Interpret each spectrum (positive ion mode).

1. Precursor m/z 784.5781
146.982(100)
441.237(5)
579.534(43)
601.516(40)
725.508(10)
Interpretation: Ion formula probably C42H84NNaO8P+. Observed at 57.2 min.
Assigned peaks: 146.982: C2H5NaO4P+ | 441.237: C21H39NaO6P+ | 725.508: C39H75NaO8P+ (C3H9N lost)

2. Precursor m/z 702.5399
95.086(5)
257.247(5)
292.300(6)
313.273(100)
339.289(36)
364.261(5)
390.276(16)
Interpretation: Composition C39H77NO7P+; not identified further. Observed at 57.3 min.
Assigned peaks: 95.086: C7H11+ | 257.247: C16H33O2+ | 292.300: C20H38N+ | 313.273: C19H37O3+ | 339.289: C21H39O3+ | 364.261: C18H39NO4P+ | 390.276: C20H41NO4P+

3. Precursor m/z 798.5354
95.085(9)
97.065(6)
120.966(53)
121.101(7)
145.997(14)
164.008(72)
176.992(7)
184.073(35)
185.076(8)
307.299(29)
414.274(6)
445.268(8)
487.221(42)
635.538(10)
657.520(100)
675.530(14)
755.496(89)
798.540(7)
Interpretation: Composition C45H78NNaO7P+; not identified further. Likely class: Glycerophospholipids. Observed at 57.4 min.
Assigned peaks: 95.085: C7H11+ | 97.065: C6H9O+ | 121.101: C9H13+ | 145.997: C2H6NNaO3P+ | 164.008: C2H8NNaO4P+ | 176.992: C3H7NaO5P+ | 307.299: C21H39O+ | 445.268: C21H43NaO6P+ | 487.221: C25H37NaO6P+ | 657.520: C43H70NaO3+ | 755.496: C43H73NaO7P+ (C2H5N lost) | 798.540: C45H78NNaO7P+ (precursor)

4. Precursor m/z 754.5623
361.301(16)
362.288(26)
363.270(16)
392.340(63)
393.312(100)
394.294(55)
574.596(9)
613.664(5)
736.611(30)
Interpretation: No annotation. Observed at 58.0 min.

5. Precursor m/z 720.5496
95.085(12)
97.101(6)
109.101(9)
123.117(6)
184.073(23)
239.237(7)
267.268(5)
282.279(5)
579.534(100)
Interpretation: Composition C39H79NO8P+; not identified further. Observed at 58.0 min.
Assigned peaks: 95.085: C7H11+ | 97.101: C7H13+ | 109.101: C8H13+ | 123.117: C9H15+ | 184.073: C5H15NO4P+ | 239.237: C16H31O+ | 267.268: C18H35O+ | 282.279: C18H36NO+ | 579.534: C37H71O4+

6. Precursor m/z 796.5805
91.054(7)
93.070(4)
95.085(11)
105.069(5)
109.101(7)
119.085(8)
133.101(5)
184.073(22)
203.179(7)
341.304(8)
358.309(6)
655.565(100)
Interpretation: Composition C45H83NO8P+; not identified further. Likely class: Glycerophospholipids. Observed at 58.1 min.
Assigned peaks: 91.054: C7H7+ | 93.070: C7H9+ | 95.085: C7H11+ | 105.069: C8H9+ | 109.101: C8H13+ | 119.085: C9H11+ | 133.101: C10H13+ | 184.073: C5H15NO4P+ | 203.179: C15H23+ | 341.304: C21H41O3+ | 358.309: C24H40NO+ | 655.565: C43H75O4+

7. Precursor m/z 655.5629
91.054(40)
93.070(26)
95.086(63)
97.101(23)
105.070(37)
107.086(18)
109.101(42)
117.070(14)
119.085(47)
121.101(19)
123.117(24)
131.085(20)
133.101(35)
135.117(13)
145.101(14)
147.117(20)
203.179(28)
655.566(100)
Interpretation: Ion C43H75O4+, likely [M+H-H2O]+ of C43H76O5; structure open. Likely class: Glycerolipids. Observed at 58.1 min.
Assigned peaks: 91.054: C7H7+ | 93.070: C7H9+ | 95.086: C7H11+ | 97.101: C7H13+ | 105.070: C8H9+ | 107.086: C8H11+ | 109.101: C8H13+ | 117.070: C9H9+ | 119.085: C9H11+ | 121.101: C9H13+ | 123.117: C9H15+ | 131.085: C10H11+ | 133.101: C10H13+ | 135.117: C10H15+ | 145.101: C11H13+ | 147.117: C11H15+ | 203.179: C15H23+ | 655.566: C43H75O4+ (precursor)

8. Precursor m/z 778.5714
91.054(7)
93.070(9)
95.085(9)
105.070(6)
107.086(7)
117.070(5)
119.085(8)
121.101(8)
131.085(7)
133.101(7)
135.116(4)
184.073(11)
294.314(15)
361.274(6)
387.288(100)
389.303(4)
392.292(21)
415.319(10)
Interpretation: Composition C45H81NO7P+; not identified further. Likely class: Glycerophospholipids. Observed at 58.2 min.
Assigned peaks: 91.054: C7H7+ | 93.070: C7H9+ | 95.085: C7H11+ | 105.070: C8H9+ | 107.086: C8H11+ | 117.070: C9H9+ | 119.085: C9H11+ | 121.101: C9H13+ | 131.085: C10H11+ | 133.101: C10H13+ | 135.116: C10H15+ | 184.073: C5H15NO4P+ | 294.314: C20H40N+ | 361.274: C23H37O3+ | 387.288: C25H39O3+ | 389.303: C25H41O3+ | 392.292: C20H43NO4P+ | 415.319: C27H43O3+

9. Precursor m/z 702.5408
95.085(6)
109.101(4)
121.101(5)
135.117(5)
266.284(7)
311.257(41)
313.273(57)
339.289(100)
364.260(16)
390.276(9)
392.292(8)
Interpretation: Ion C39H77NO7P+, likely [M+H]+ of C39H76NO7P; structure open. Likely class: Glycerophospholipids. Observed at 58.3 min.
Assigned peaks: 95.085: C7H11+ | 109.101: C8H13+ | 121.101: C9H13+ | 135.117: C10H15+ | 266.284: C18H36N+ | 311.257: C19H35O3+ | 313.273: C19H37O3+ | 339.289: C21H39O3+ | 364.260: C18H39NO4P+ | 390.276: C20H41NO4P+ | 392.292: C20H43NO4P+

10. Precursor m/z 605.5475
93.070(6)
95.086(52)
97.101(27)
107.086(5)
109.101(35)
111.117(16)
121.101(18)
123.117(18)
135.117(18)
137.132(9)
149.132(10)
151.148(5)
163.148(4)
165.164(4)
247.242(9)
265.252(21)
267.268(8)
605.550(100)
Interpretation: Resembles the [M+H-H2O]+ spectrum of DG 34:1 (m/z 577.5190); the precursor differs by +C2H4. Ion formula C39H73O4+. The scaffold is a hypothesis. Observed at 58.4 min.
Assigned peaks: 93.070: C7H9+ | 95.086: C7H11+ | 97.101: C7H13+ | 107.086: C8H11+ | 109.101: C8H13+ | 111.117: C8H15+ | 121.101: C9H13+ | 123.117: C9H15+ | 135.117: C10H15+ | 137.132: C10H17+ | 149.132: C11H17+ | 151.148: C11H19+ | 163.148: C12H19+ | 165.164: C12H21+ | 247.242: C18H31+ | 265.252: C18H33O+ | 267.268: C18H35O+ | 605.550: C39H73O4+ (precursor)

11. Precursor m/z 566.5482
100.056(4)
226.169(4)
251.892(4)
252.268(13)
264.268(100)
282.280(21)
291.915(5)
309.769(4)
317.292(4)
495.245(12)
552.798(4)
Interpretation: Level 3: Cer 18:1;O2/18:0 | C36H71NO3 | [M+H]+. Observed at 58.6 min.
Assigned peaks: 252.268: C17H34N+ | 264.268: C18H34N+ | 282.280: C18H36NO+

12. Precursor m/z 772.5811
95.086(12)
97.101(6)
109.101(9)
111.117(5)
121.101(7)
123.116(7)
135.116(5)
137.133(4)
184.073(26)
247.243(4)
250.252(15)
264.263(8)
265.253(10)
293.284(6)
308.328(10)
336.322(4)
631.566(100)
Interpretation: Composition C43H83NO8P+; not identified further. Observed at 58.7 min.
Assigned peaks: 95.086: C7H11+ | 97.101: C7H13+ | 109.101: C8H13+ | 111.117: C8H15+ | 121.101: C9H13+ | 123.116: C9H15+ | 135.116: C10H15+ | 137.133: C10H17+ | 184.073: C5H15NO4P+ | 247.243: C18H31+ | 250.252: C17H32N+ | 265.253: C18H33O+ | 293.284: C20H37O+ | 631.566: C41H75O4+

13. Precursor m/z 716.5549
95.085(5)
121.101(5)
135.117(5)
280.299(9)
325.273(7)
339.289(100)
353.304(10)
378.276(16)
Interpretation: Ion C40H79NO7P+, likely [M+H]+ of C40H78NO7P; structure open. Observed at 58.8 min.
Assigned peaks: 95.085: C7H11+ | 121.101: C9H13+ | 135.117: C10H15+ | 280.299: C19H38N+ | 325.273: C20H37O3+ | 339.289: C21H39O3+ | 353.304: C22H41O3+ | 378.276: C19H41NO4P+

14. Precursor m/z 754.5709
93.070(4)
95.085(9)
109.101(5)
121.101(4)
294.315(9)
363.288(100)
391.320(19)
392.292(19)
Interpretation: Composition C43H81NO7P+; not identified further. Likely class: Glycerophospholipids. Observed at 59.0 min.
Assigned peaks: 93.070: C7H9+ | 95.085: C7H11+ | 109.101: C8H13+ | 121.101: C9H13+ | 294.315: C20H40N+ | 363.288: C23H39O3+ | 391.320: C25H43O3+ | 392.292: C20H43NO4P+

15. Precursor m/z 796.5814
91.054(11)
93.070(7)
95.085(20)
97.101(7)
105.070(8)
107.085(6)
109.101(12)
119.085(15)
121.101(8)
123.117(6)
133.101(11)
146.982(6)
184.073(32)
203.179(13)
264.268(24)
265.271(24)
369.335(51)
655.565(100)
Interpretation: Composition C45H83NO8P+; not identified further. Likely class: Glycerophospholipids. Observed at 59.1 min.
Assigned peaks: 91.054: C7H7+ | 93.070: C7H9+ | 95.085: C7H11+ | 97.101: C7H13+ | 105.070: C8H9+ | 107.085: C8H11+ | 109.101: C8H13+ | 119.085: C9H11+ | 121.101: C9H13+ | 123.117: C9H15+ | 133.101: C10H13+ | 184.073: C5H15NO4P+ | 203.179: C15H23+ | 264.268: C18H34N+ | 369.335: C23H45O3+ | 655.565: C43H75O4+

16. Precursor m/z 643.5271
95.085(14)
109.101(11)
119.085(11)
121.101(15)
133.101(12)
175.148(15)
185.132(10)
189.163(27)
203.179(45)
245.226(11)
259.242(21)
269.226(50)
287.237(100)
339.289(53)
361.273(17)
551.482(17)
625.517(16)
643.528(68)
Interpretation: Ion C41H71O5+, likely [M+H]+ of C41H70O5; structure open. Likely class: Glycerolipids. Observed at 59.1 min.
Assigned peaks: 95.085: C7H11+ | 109.101: C8H13+ | 119.085: C9H11+ | 121.101: C9H13+ | 133.101: C10H13+ | 175.148: C13H19+ | 185.132: C14H17+ | 189.163: C14H21+ | 203.179: C15H23+ | 245.226: C18H29+ | 259.242: C19H31+ | 269.226: C20H29+ | 287.237: C20H31O+ | 339.289: C21H39O3+ | 361.273: C23H37O3+ | 551.482: C38H63O2+ (C3H8O3 lost) | 625.517: C41H69O4+ (H2O lost) | 643.528: C41H71O5+ (precursor)

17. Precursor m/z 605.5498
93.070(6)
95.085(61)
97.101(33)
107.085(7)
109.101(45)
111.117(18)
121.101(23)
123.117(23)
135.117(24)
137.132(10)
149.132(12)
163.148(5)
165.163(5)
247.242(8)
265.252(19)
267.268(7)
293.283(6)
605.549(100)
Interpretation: Composition C39H73O4+; not identified further. Observed at 59.5 min.
Assigned peaks: 93.070: C7H9+ | 95.085: C7H11+ | 97.101: C7H13+ | 107.085: C8H11+ | 109.101: C8H13+ | 111.117: C8H15+ | 121.101: C9H13+ | 123.117: C9H15+ | 135.117: C10H15+ | 137.132: C10H17+ | 149.132: C11H17+ | 163.148: C12H19+ | 165.163: C12H21+ | 247.242: C18H31+ | 265.252: C18H33O+ | 267.268: C18H35O+ | 293.283: C20H37O+ | 605.549: C39H73O4+ (precursor)

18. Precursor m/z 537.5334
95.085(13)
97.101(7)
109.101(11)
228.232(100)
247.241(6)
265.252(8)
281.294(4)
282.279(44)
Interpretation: Composition C34H69N2O2+; not identified further. Likely class: Fatty Acyls. Observed at 59.6 min.
Assigned peaks: 95.085: C7H11+ | 97.101: C7H13+ | 109.101: C8H13+ | 228.232: C14H30NO+ | 247.241: C18H31+ | 265.252: C18H33O+ | 281.294: C18H37N2+ | 282.279: C18H36NO+

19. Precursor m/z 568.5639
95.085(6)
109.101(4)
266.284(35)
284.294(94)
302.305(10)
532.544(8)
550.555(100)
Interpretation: Lipid Cer 36:0;O2 (C36H73NO3, [M+H]+), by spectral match. Only the total of carbons and double bonds is known. Observed at 59.8 min.
Assigned peaks: 95.085: C7H11+ | 109.101: C8H13+ | 266.284: C18H36N+ | 284.294: C18H38NO+ | 302.305: C18H40NO2+ | 532.544: C36H70NO+ (2 H2O lost) | 550.555: C36H72NO2+ (H2O lost)

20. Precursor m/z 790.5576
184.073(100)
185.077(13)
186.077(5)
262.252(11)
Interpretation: Ion C42H81NO10P+, likely [M+H]+ of C42H80NO10P; structure open. Likely class: Glycerophospholipids. Observed at 59.8 min.
Assigned peaks: 184.073: C5H15NO4P+ | 262.252: C18H32N+

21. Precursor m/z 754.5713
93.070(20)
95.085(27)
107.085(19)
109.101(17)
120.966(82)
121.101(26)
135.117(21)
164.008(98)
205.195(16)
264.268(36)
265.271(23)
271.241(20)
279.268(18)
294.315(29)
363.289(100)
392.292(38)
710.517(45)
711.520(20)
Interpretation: [M+H]+ of PE O-38:4, C43H80NO7P. Observed at 60.1 min.
Assigned peaks: 93.070: C7H9+ | 95.085: C7H11+ | 107.085: C8H11+ | 109.101: C8H13+ | 121.101: C9H13+ | 135.117: C10H15+ | 205.195: C15H25+ | 264.268: C18H34N+ | 271.241: C20H31+ | 279.268: C19H35O+ | 294.315: C20H40N+ | 363.289: C23H39O3+ | 392.292: C20H43NO4P+

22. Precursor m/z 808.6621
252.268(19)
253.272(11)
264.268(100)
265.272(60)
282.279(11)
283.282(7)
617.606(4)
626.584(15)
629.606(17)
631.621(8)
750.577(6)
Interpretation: Fragments are those of a hexosylceramide. Mass fits HexCer 18:1;O2/24:2, C48H89NO8, as [M+H]+. Double-bond positions are not determined. Observed at 60.3 min.
Assigned peaks: 252.268: C17H34N+ | 264.268: C18H34N+ | 282.279: C18H36NO+ | 626.584: C42H76NO2+ | 629.606: C39H81O5+

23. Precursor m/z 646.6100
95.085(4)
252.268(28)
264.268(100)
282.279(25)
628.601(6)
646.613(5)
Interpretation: Lipid: Cer 18:1;O2/24:2 (C42H79NO3, [M+H]+). Double-bond positions are not determined. Observed at 60.4 min.
Assigned peaks: 95.085: C7H11+ | 252.268: C17H34N+ | 264.268: C18H34N+ | 282.279: C18H36NO+ | 628.601: C42H78NO2+ (H2O lost) | 646.613: C42H80NO3+ (precursor)

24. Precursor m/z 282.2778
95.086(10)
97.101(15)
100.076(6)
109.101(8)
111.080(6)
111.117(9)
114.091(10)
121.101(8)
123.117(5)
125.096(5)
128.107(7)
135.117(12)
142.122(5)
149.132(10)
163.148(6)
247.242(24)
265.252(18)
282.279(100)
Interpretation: Composition C18H36NO+; not identified further. Observed at 60.4 min.
Assigned peaks: 95.086: C7H11+ | 97.101: C7H13+ | 100.076: C5H10NO+ | 109.101: C8H13+ | 111.080: C7H11O+ | 111.117: C8H15+ | 114.091: C6H12NO+ | 121.101: C9H13+ | 123.117: C9H15+ | 125.096: C8H13O+ | 128.107: C7H14NO+ | 135.117: C10H15+ | 142.122: C8H16NO+ | 149.132: C11H17+ | 247.242: C18H31+ (H2O + NH3 lost) | 265.252: C18H33O+ (NH3 lost) | 282.279: C18H36NO+ (precursor)

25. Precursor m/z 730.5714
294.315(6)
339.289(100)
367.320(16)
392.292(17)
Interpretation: Composition C41H81NO7P+; not identified further. Likely class: Glycerophospholipids. Observed at 60.9 min.
Assigned peaks: 294.315: C20H40N+ | 339.289: C21H39O3+ | 367.320: C23H43O3+ | 392.292: C20H43NO4P+

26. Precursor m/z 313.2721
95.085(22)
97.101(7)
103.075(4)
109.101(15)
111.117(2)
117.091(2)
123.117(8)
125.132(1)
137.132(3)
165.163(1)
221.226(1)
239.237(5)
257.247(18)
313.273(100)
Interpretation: Composition C19H37O3+; not identified further. Observed at 61.0 min.
Assigned peaks: 95.085: C7H11+ | 97.101: C7H13+ | 103.075: C5H11O2+ | 109.101: C8H13+ | 111.117: C8H15+ | 117.091: C6H13O2+ | 123.117: C9H15+ | 125.132: C9H17+ | 137.132: C10H17+ | 165.163: C12H21+ | 221.226: C16H29+ (C3H8O3 lost) | 239.237: C16H31O+ (C3H6O2 lost) | 257.247: C16H33O2+ (C3H4O lost) | 313.273: C19H37O3+ (precursor)

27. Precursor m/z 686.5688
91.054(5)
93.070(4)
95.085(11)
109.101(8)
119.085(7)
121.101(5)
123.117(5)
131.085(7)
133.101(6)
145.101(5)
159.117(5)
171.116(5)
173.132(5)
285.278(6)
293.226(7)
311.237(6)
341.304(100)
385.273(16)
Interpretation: DG 18:0_22:6, C43H72O5, [M+NH4]+ (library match). Chain lengths come from the fragments; sn-positions and double-bond positions are open. Observed at 61.0 min.
Assigned peaks: 91.054: C7H7+ | 93.070: C7H9+ | 95.085: C7H11+ | 109.101: C8H13+ | 119.085: C9H11+ | 121.101: C9H13+ | 123.117: C9H15+ | 131.085: C10H11+ | 133.101: C10H13+ | 145.101: C11H13+ | 159.117: C12H15+ | 171.116: C13H15+ | 173.132: C13H17+ | 285.278: C18H37O2+ | 293.226: C22H29+ | 311.237: C22H31O+ | 341.304: C21H41O3+ | 385.273: C25H37O3+

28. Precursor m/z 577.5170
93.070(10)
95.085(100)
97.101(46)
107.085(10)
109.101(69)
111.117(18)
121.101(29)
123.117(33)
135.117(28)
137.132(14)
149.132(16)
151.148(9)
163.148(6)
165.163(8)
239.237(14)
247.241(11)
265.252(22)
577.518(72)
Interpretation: Composition C37H69O4+; not identified further. Observed at 61.2 min.
Assigned peaks: 93.070: C7H9+ | 95.085: C7H11+ | 97.101: C7H13+ | 107.085: C8H11+ | 109.101: C8H13+ | 111.117: C8H15+ | 121.101: C9H13+ | 123.117: C9H15+ | 135.117: C10H15+ | 137.132: C10H17+ | 149.132: C11H17+ | 151.148: C11H19+ | 163.148: C12H19+ | 165.163: C12H21+ | 239.237: C16H31O+ | 247.241: C18H31+ | 265.252: C18H33O+ | 577.518: C37H69O4+ (precursor)

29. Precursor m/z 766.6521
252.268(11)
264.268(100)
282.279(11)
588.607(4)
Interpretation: Ion C46H88NO7+, likely [M+H-H2O]+ of C46H89NO8; structure open. Observed at 61.2 min.
Assigned peaks: 252.268: C17H34N+ | 264.268: C18H34N+ | 282.279: C18H36NO+ | 588.607: C40H78NO+

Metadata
Organism or sample type: Mus musculus
MS platform: LTQ Orbitrap Velos
Preparation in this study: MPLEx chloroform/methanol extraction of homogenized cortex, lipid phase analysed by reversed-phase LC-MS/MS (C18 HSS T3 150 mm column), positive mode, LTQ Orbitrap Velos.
This injection: strain: C57BL/6J; time: 4 days; material: brain cortex; extract: MPLEx chloroform/methanol, lipid phase; method: LC-MS/MS lipidomics, positive mode, C18 150 mm; treatment: mock (PBS)
Data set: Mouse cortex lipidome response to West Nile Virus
Tags: omics, lipidomics, WNV
